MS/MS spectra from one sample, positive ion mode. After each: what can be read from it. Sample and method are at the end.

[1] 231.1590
81.071 <0.06> C6H9+; 83.048 <0.06> C5H7O+; 83.086 <0.19> C6H11+; 95.088 <0.08>; 97.063 <0.07>; 97.101 <0.06> C7H13+; 107.086 <0.08> C8H11+; 111.079 <0.08>; 121.101 <0.09> C9H13+; 123.116 <0.07> C9H15+; 125.097 <0.07>; 125.130 <0.05>; 149.133 <0.50> C11H17+ loss of CH6O4; 167.143 <0.87> C11H19O+ loss of CH2O2 + H2O; 168.147 <0.07>; 185.154 <1.00> C11H21O2+ loss of CH2O2; 186.159 <0.10>; 203.163 <0.08> C11H23O3+ loss of CO; 213.151 <0.06>; 231.160 <0.28> C12H23O4+ (precursor)
ID: C12H23O4+; most likely C12H22O4 as [M+H]+. No structure assigned. (p = 0.98). Observed at 4.2 min.

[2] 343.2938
78.010 <0.04>; 84.905 <0.05>; 182.059 <0.04>; 240.231 <1.00> C15H30NO+; 241.233 <0.25>; 242.237 <0.05>; 343.290 <0.16>
ID: Ion formula C19H39N2O3+; adduct and structure open. Class: Carboxylic acids and derivatives. (p = 0.93). Observed at 4.7 min.

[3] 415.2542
87.044 <0.04> C4H7O2+; 89.060 <1.00> C4H9O2+; 133.086 <0.87> C6H13O3+; 177.111 <0.54> C8H17O4+; 221.138 <0.13> C10H21O5+; 265.167 <0.07>; 283.175 <0.06> C12H27O7+; 371.229 <0.13>; 415.254 <0.91> C18H39O10+ (precursor)
ID: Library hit: Nonaethylene glycol; C18H38O10; [M+H]+; OCCOCCOCCOCCOCCOCCOCCOCCOCCO. Compound class: Organic oxygen compounds / Organooxygen compounds. Observed at 2.6 min.

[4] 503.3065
87.044 <0.06> C4H7O2+; 89.059 <0.75> C4H9O2+; 131.069 <0.04> C6H11O3+; 133.086 <1.00> C6H13O3+; 134.089 <0.07>; 175.096 <0.04> C8H15O4+; 177.112 <0.63> C8H17O4+; 178.115 <0.05>; 221.138 <0.20> C10H21O5+; 265.164 <0.10> C12H25O6+; 309.191 <0.07>; 415.254 <0.05>; 459.280 <0.07>; 503.306 <0.97> C22H47O12+ (precursor)
ID: [M+H]+ of undecaethylene glycol (C22H46O12); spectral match. OCCOCCOCCOCCOCCOCCOCCOCCOCCOCCOCCO. Compound class: Organooxygen compounds. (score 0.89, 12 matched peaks). Observed at 2.8 min.

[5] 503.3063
87.044 <0.05> C4H7O2+; 89.059 <0.74> C4H9O2+; 131.070 <0.05> C6H11O3+; 133.086 <0.98> C6H13O3+; 134.089 <0.06>; 175.096 <0.04> C8H15O4+; 177.112 <0.60> C8H17O4+; 178.115 <0.05>; 221.138 <0.18> C10H21O5+; 265.164 <0.09> C12H25O6+; 283.175 <0.04> C12H27O7+; 309.191 <0.06>; 415.254 <0.05>; 459.279 <0.08>; 503.306 <1.00> C22H47O12+ (precursor)
ID: Neutral formula C22H46O12 ([M+H]+); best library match undecaethylene glycol, SMILES OCCOCCOCCOCCOCCOCCOCCOCCOCCOCCOCCO. Class: Organic oxygen compounds > Organooxygen compounds. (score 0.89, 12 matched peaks). Observed at 2.8 min.

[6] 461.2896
119.083 <0.06>; 143.084 <0.09>; 147.106 <0.04>; 157.105 <0.05>; 165.129 <0.05>; 173.100 <0.05>; 174.140 <0.05>; 178.080 <0.04>; 195.125 <0.09>; 210.138 <0.05>; 223.153 <0.05> C10H23O5+; 236.159 <0.05>; 251.179 <0.28> C19H23+; 253.204 <0.13>; 269.189 <1.00> C19H25O+; 270.194 <0.17>; 271.201 <0.08>; 288.205 <0.06>; 373.126 <0.08>; 383.331 <0.05>; 387.204 <0.05>; 392.156 <0.05>; 399.107 <0.07>; 415.298 <0.05>; 425.293 <0.08>; 439.887 <0.04>; 452.154 <0.05>; 461.294 <0.24> C27H41O6+ (precursor)
ID: Ion formula C27H41O6+; adduct and structure open. Class: Steroids and steroid derivatives. (p = 0.95). Observed at 4.9 min.
Candidates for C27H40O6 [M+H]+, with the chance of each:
  C=C1COC2(OC3CC4C5CC=C6CC(O)CC(O)C6(C)C5CCC4(C)C3C2C)C(O)C1O, p=14%
  something else, p=86%

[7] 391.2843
121.102 <0.06> C9H13+; 131.083 <0.07>; 133.102 <0.07> C10H13+; 135.117 <0.05> C10H15+; 145.101 <0.29> C11H13+; 149.133 <0.08> C11H17+; 171.142 <0.12>; 185.131 <0.05>; 187.145 <0.04>; 199.148 <0.10> C15H19+; 201.162 <0.06>; 213.164 <0.06> C16H21+; 215.180 <0.09>; 227.140 <0.07>; 227.178 <0.05>; 255.180 <0.05>; 259.169 <0.07> C17H23O2+; 309.258 <0.56> C23H33+ loss of CH6O4; 310.262 <0.24>; 337.255 <0.15>; 338.260 <0.07>; 355.263 <0.78> C24H35O2+ loss of 2 H2O; 356.266 <0.18>; 373.223 <0.05>; 373.273 <1.00> C24H37O3+ loss of H2O; 374.277 <0.16>; 389.257 <0.05>; 391.281 <0.31> C24H39O4+ (precursor)
ID: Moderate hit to 12-Ketolithocholic acid, CC(CCC(=O)O)C1CCC2C3CCC4CC(O)CCC4(C)C3CC(=O)C12C; C24H38O4 as [M+H]+. The formula is firmer than the structure. Belongs to Lipids and lipid-like molecules / Steroids and steroid derivatives. Observed at 5.1 min.

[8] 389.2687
145.101 <0.08> C11H13+; 147.117 <0.15> C11H15+; 159.117 <0.04> C12H15+; 197.131 <0.04>; 199.148 <0.06> C15H19+; 213.163 <0.07> C16H21+; 307.243 <0.06> C23H31+ loss of CH6O4; 325.253 <0.41> C23H33O+ loss of CH2O2 + H2O; 326.256 <0.10>; 335.237 <0.07> C24H31O+ loss of 3 H2O; 353.247 <0.17> C24H33O2+ loss of 2 H2O; 371.258 <1.00> C24H35O3+ loss of H2O; 372.261 <0.23>; 389.270 <0.09> C24H37O4+ (precursor)
ID: Ion formula C24H37O4+; adduct and structure open. Class: Steroids and steroid derivatives. (p = 1.00). Observed at 5.1 min.

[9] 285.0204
92.049 <0.16> C6H6N+; 108.043 <0.19> C4H4N4+•; 156.012 <1.00> C6H6NO2S+; 157.012 <0.04>; 285.022 <0.50> C10H10ClN4O2S+ (precursor)
ID: [M+H]+, C10H9ClN4O2S, Nc1ccc(S(=O)(=O)Nc2ccc(Cl)nn2)cc1, Sulfachloropyridazine [level 2] The spectrum does not separate it from Sulfaclozine (Nc1ccc(S(=O)(=O)Nc2cncc(Cl)n2)cc1). (Benzene and substituted derivatives). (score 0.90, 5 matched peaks). Observed at 2.8 min.

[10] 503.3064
87.044 <0.06> C4H7O2+; 89.059 <0.68> C4H9O2+; 131.071 <0.05> C6H11O3+; 133.085 <0.93> C6H13O3+; 134.089 <0.08>; 175.095 <0.04> C8H15O4+; 177.112 <0.62> C8H17O4+; 178.117 <0.05>; 221.138 <0.18> C10H21O5+; 265.165 <0.08> C12H25O6+; 283.175 <0.04> C12H27O7+; 309.192 <0.06>; 415.256 <0.05>; 459.283 <0.08>; 503.305 <1.00> C22H47O12+ (precursor)
ID: [M+H]+ of undecaethylene glycol (C22H46O12); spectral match. OCCOCCOCCOCCOCCOCCOCCOCCOCCOCCOCCO. Class: Organic oxygen compounds > Organooxygen compounds. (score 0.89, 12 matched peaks). Observed at 2.8 min.

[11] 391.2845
145.100 <0.14>; 147.118 <0.06>; 149.132 <0.09> C11H17+; 173.133 <0.04>; 175.148 <0.04>; 199.149 <0.08>; 201.164 <0.08> C15H21+; 213.163 <0.07> C16H21+; 215.179 <0.05> C16H23+; 227.184 <0.06>; 245.154 <0.07>; 247.166 <0.04>; 255.181 <0.05>; 309.257 <0.44> C23H33+ loss of CH6O4; 310.260 <0.11>; 337.252 <0.20> C24H33O+ loss of 3 H2O; 338.257 <0.05>; 355.262 <0.79> C24H35O2+ loss of 2 H2O; 356.266 <0.14>; 373.273 <1.00> C24H37O3+ loss of H2O; 374.277 <0.15>; 391.284 <0.23> C24H39O4+ (precursor)
ID: Level 3: C24H38O4 | [M+H]+ | 12-Ketolithocholic acid or isomer | CC(CCC(=O)O)C1CCC2C3CCC4CC(O)CCC4(C)C3CC(=O)C12C. Compound class: Lipids and lipid-like molecules / Steroids and steroid derivatives. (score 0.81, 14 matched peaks). Observed at 5.1 min.

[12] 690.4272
87.044 <0.06> C4H7O2+; 89.059 <0.09> C4H9O2+; 133.086 <0.23> C6H13O3+; 215.128 <1.00> C11H19O4+; 216.134 <0.09>; 259.154 <0.16> C13H23O5+; 260.158 <0.06>; 303.182 <0.15> C18H25NO3+•; 347.202 <0.07>; 655.384 <0.10>; 673.401 <0.15> C31H61O15+ loss of NH3; 690.429 <0.84> C31H64NO15+ (precursor)
ID: C31H64NO15+; most likely C31H60O15 as [M+NH4]+. No structure assigned. (p = 0.91). Observed at 4.0 min.
Candidates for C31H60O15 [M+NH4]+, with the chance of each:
  O=C(O)CCCCCCCC(=O)OCCOCCOCCOCCOCCOCCOCCOCCOCCOCCOCCO (in silico), p=19%
  something else, p=81%

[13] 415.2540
89.060 <0.78> C4H9O2+; 133.086 <1.00> C6H13O3+; 134.089 <0.06>; 177.112 <0.54> C8H17O4+; 178.115 <0.04>; 221.138 <0.18> C10H21O5+; 265.165 <0.05> C12H25O6+; 327.202 <0.07> C14H31O8+ loss of C4H8O2; 371.227 <0.07> C16H35O9+ loss of C2H4O; 415.254 <0.99> C18H39O10+ (precursor)
ID: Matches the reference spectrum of Nonaethylene glycol. Formula C18H38O10, ion [M+H]+, structure OCCOCCOCCOCCOCCOCCOCCOCCOCCO. Compound class: Organic oxygen compounds > Organooxygen compounds. Observed at 2.6 min.

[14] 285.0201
92.049 <0.15> C6H6N+; 108.044 <0.19> C6H6NO+; 130.018 <0.06>; 156.011 <1.00> C6H6NO2S+; 285.020 <0.51> C10H10ClN4O2S+ (precursor)
ID: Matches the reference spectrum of Sulfachloropyridazine. Formula C10H9ClN4O2S, ion [M+H]+, structure Nc1ccc(S(=O)(=O)Nc2ccc(Cl)nn2)cc1. The spectrum does not separate it from Sulfaclozine (Nc1ccc(S(=O)(=O)Nc2cncc(Cl)n2)cc1). (Benzenoids / Benzene and substituted derivatives). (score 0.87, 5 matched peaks). Observed at 2.8 min.

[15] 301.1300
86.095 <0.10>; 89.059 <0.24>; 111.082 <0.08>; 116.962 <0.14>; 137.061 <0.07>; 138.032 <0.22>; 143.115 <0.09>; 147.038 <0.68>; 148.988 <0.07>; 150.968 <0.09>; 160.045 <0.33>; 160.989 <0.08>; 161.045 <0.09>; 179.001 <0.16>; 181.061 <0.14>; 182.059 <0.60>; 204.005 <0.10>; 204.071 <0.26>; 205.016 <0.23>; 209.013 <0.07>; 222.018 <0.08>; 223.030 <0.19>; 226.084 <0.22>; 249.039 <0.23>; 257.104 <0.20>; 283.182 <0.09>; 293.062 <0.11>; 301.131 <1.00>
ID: Not annotated. Observed at 2.9 min.

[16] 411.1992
79.053 <0.02> C6H7+; 91.056 <0.01>; 93.067 <0.01>; 95.093 <0.01>; 97.100 <0.01>; 107.085 <0.03> C8H11+; 109.063 <0.01>; 109.101 <0.01> C8H13+; 119.087 <0.01>; 121.100 <0.02> C9H13+; 131.088 <0.01>; 134.096 <0.01>; 149.132 <0.16> C11H17+; 150.139 <0.02>; 167.147 <0.01>; 185.129 <0.01>; 195.044 <0.01> C13H7O2+; 235.164 <0.01>; 291.155 <0.03>; 303.228 <0.01>; 329.197 <0.01>; 349.201 <0.01>; 351.026 <0.01>; 351.180 <0.10> C19H27O6+ loss of H5NaO2; 352.184 <0.01>; 371.167 <0.01> C16H28NaO8+ loss of C3H4; 409.222 <0.05>; 411.199 <1.00> C19H32NaO8+ (precursor)
ID: C19H32NaO8+; most likely C19H32O8 as [M+Na]+. No structure assigned. Class: Carboxylic acids and derivatives. (p = 0.95). Observed at 5.2 min.

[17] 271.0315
92.049 <0.10> C6H6N+; 108.044 <0.13> C6H6NO+; 116.027 <0.04> C3H6N3S+; 156.011 <1.00> C6H6NO2S+; 157.013 <0.07>; 271.032 <0.44> C9H11N4O2S2+ (precursor)
ID: C9H10N4O2S2, seen as [M+H]+. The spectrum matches sulfamethizole, Cc1nnc(NS(=O)(=O)c2ccc(N)cc2)s1 (MSI level 2). A positional isomer or stereoisomer could give the same spectrum. Compound class: Benzene and substituted derivatives. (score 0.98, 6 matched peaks). Observed at 2.5 min.

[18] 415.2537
87.044 <0.06> C4H7O2+; 89.059 <0.87> C4H9O2+; 133.085 <1.00> C6H13O3+; 134.090 <0.06>; 177.112 <0.50> C8H17O4+; 178.115 <0.04>; 221.137 <0.14> C10H21O5+; 265.164 <0.05> C12H25O6+; 327.202 <0.08> C14H31O8+ loss of C4H8O2; 371.227 <0.09> C16H35O9+ loss of C2H4O; 415.254 <0.97> C18H39O10+ (precursor)
ID: [M+H]+ of Nonaethylene glycol (C18H38O10); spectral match. C(COCCOCCOCCO)OCCOCCOCCOCCOCCO. Compound class: Organic oxygen compounds > Organooxygen compounds. Observed at 2.7 min.

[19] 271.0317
92.049 <0.15> C6H6N+; 108.044 <0.18> C6H6NO+; 116.028 <0.09> C3H6N3S+; 156.011 <1.00> C6H6NO2S+; 157.014 <0.05>; 271.032 <0.44> C9H11N4O2S2+ (precursor)
ID: C9H10N4O2S2, seen as [M+H]+. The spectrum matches sulfamethizole, c1cc(S(=O)(=O)Nc2nnc(C)s2)ccc1N (MSI level 2). Compound class: Benzenoids / Benzene and substituted derivatives. Observed at 2.5 min.

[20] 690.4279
89.060 <0.05> C4H9O2+; 197.119 <0.08> C14H15N+•; 215.127 <0.72> C11H19O4+; 216.128 <0.06>; 259.153 <0.16> C13H23O5+; 303.178 <0.08>; 347.211 <0.04>; 391.236 <0.03>; 507.276 <0.03>; 655.389 <0.07> C31H59O14+ loss of H2O + NH3; 656.387 <0.04>; 673.401 <0.12> C31H61O15+ loss of NH3; 674.394 <0.04> C30H60NO15+ loss of CH4; 690.428 <1.00> C31H64NO15+ (precursor)
ID: C31H64NO15+; most likely C31H60O15 as [M+NH4]+. No structure assigned. (p = 0.92). Observed at 4.0 min.
Candidates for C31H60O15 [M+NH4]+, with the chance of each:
  O=C(O)CCCCCCCC(=O)OCCOCCOCCOCCOCCOCCOCCOCCOCCOCCOCCO (in silico), p=19%
  something else, p=81%

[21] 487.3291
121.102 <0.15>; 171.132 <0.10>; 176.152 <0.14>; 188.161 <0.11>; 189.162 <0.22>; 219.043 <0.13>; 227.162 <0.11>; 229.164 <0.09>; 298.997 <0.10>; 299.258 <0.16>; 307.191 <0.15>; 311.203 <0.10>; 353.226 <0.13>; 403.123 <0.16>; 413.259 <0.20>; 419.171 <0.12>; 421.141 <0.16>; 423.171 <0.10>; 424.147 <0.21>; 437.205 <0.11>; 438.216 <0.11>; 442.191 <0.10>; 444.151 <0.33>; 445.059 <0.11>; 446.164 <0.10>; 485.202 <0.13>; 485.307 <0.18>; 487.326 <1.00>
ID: No annotation. Observed at 5.3 min.

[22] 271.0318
92.049 <0.14> C6H6N+; 108.044 <0.15> C6H6NO+; 116.027 <0.04> C3H6N3S+; 156.011 <1.00> C6H6NO2S+; 157.014 <0.09>; 271.031 <0.51> C9H11N4O2S2+ (precursor)
ID: [M+H]+, C9H10N4O2S2, c1(NS(=O)(=O)c2ccc(N)cc2)nnc(C)s1, sulfamethizole [level 2]. (Benzenoids / Benzene and substituted derivatives). Observed at 2.5 min.

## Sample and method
Organism: Homo sapiens
Instrument: maXis
Study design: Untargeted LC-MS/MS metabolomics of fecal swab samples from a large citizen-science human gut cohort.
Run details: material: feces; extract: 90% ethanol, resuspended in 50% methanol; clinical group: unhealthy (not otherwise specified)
Data set: AmericanGut3K dataset
Keywords: Fecal
